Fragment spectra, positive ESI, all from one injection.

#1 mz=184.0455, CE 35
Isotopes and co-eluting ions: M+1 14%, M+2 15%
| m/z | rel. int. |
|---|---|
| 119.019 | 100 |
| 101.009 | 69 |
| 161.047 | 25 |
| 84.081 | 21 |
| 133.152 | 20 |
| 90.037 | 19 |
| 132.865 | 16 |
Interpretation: Unknown. Elutes at 15.2 min.

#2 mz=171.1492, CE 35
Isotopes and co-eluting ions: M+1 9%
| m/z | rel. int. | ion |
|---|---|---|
| 72.045 | 100 | C3H6NO+ |
| 89.071 | 56 | C3H9N2O+ |
| 55.054 | 56 | C4H7+ |
| 112.896 | 32 |  |
| 171.150 | 25 | C9H19N2O+ (precursor) |
| 61.938 | 24 |  |
| 134.035 | 24 |  |
| 88.915 | 23 |  |
Interpretation: C9H19N2O+; most likely C9H18N2O as [M+H]+. No structure assigned. Elutes at 15.2 min.
Candidates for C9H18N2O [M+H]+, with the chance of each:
- 0.25 3-Cyclohexyl-1,1-dimethylurea, CN(C)C(=O)NC1CCCCC1
- 0.75 something else

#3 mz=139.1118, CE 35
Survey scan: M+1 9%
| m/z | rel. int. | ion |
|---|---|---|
| 69.034 | 100 | C4H5O+ |
| 139.112 | 82 | C9H15O+ (precursor) |
| 54.993 | 18 |  |
| 105.016 | 17 |  |
| 130.945 | 15 |  |
Interpretation: Composition C9H15O+; not identified further. Elutes at 15.2 min.
Candidates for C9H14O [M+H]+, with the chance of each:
- 0.34 Isophorone, CC1=CC(=O)CC(C)(C)C1
- 0.66 something else

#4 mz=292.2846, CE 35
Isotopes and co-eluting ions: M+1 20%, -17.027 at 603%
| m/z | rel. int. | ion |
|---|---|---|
| 59.050 | 100 | C3H7O+ |
| 71.086 | 44 | C5H11+ |
| 85.102 | 42 | C6H13+ |
| 57.070 | 39 | C4H9+ |
| 117.091 | 14 | C6H13O2+ |
| 135.102 | 6 | C6H15O3+ |
| 69.070 | 5 | C5H9+ |
| 99.117 | 4 |  |
| 111.117 | 2 |  |
Interpretation: C16H38NO3+; most likely C16H34O3 as [M+NH4]+. No structure assigned. Elutes at 15.2 min.

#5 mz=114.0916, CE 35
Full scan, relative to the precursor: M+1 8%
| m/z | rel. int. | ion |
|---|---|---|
| 114.092 | 100 | C6H12NO+ (precursor) |
| 79.055 | 15 | C6H7+ |
| 69.070 | 13 | C5H9+ |
| 96.081 | 8 | C6H10N+ |
| 55.055 | 5 | C4H7+ |
| 55.018 | 4 | C3H3O+ |
| 97.065 | 2 | C6H9O+ |
| 67.055 | 2 | C5H7+ |
| 68.050 | 1 | C4H6N+ |
| 72.081 | 1 | C4H10N+ |
Interpretation: Composition C6H12NO+; not identified further. Elutes at 15.2 min.

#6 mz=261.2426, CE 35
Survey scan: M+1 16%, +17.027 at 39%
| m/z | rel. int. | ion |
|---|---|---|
| 59.050 | 100 | C3H7O+ |
| 103.076 | 55 | C5H11O2+ |
| 71.086 | 41 | C5H11+ |
| 85.102 | 31 | C6H13+ |
| 57.070 | 26 | C4H9+ |
| 112.896 | 20 |  |
| 180.109 | 4 |  |
| 159.171 | 4 |  |
| 121.086 | 4 |  |
| 98.093 | 4 |  |
| 70.997 | 4 |  |
| 58.039 | 3 |  |
Interpretation: C15H33O3+; most likely C15H32O3 as [M+H]+. No structure assigned. Elutes at 15.2 min.
Candidates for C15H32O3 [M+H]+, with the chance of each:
- 0.45 1-[2-(2-methoxyethoxy)ethoxy]decane, CCCCCCCCCCOCCOCCOC
- 0.55 something else

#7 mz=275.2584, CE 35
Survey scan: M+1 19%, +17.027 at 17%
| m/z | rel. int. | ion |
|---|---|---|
| 59.050 | 100 | C3H7O+ |
| 71.086 | 64 | C5H11+ |
| 85.102 | 49 | C6H13+ |
| 57.070 | 27 | C4H9+ |
| 117.091 | 5 | C6H13O2+ |
| 69.070 | 4 |  |
| 97.101 | 2 |  |
Interpretation: C16H35O3+; most likely C16H34O3 as [M+H]+. No structure assigned. Elutes at 15.2 min.
Candidates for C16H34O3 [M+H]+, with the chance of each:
- 0.11 1-(1-decoxypropan-2-yloxy)propan-2-ol, CCCCCCCCCCOCC(C)OCC(C)O
- 0.08 CC(C)CCCC(C)CCOCC(C)OCC(C)O (in silico)
- 0.81 something else

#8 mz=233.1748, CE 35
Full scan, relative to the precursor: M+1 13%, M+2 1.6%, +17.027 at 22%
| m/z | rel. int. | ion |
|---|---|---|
| 57.034 | 100 | C3H5O+ |
| 59.050 | 48 | C3H7O+ |
| 217.140 | 10 |  |
| 70.018 | 10 |  |
| 55.020 | 9 |  |
| 58.952 | 9 |  |
| 112.111 | 9 |  |
Interpretation: Composition C12H25O4+; not identified further. Elutes at 15.2 min.

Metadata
Species: Vibrio cholerae
Acquired on: Thermo Fusion Orbitrap
Sample: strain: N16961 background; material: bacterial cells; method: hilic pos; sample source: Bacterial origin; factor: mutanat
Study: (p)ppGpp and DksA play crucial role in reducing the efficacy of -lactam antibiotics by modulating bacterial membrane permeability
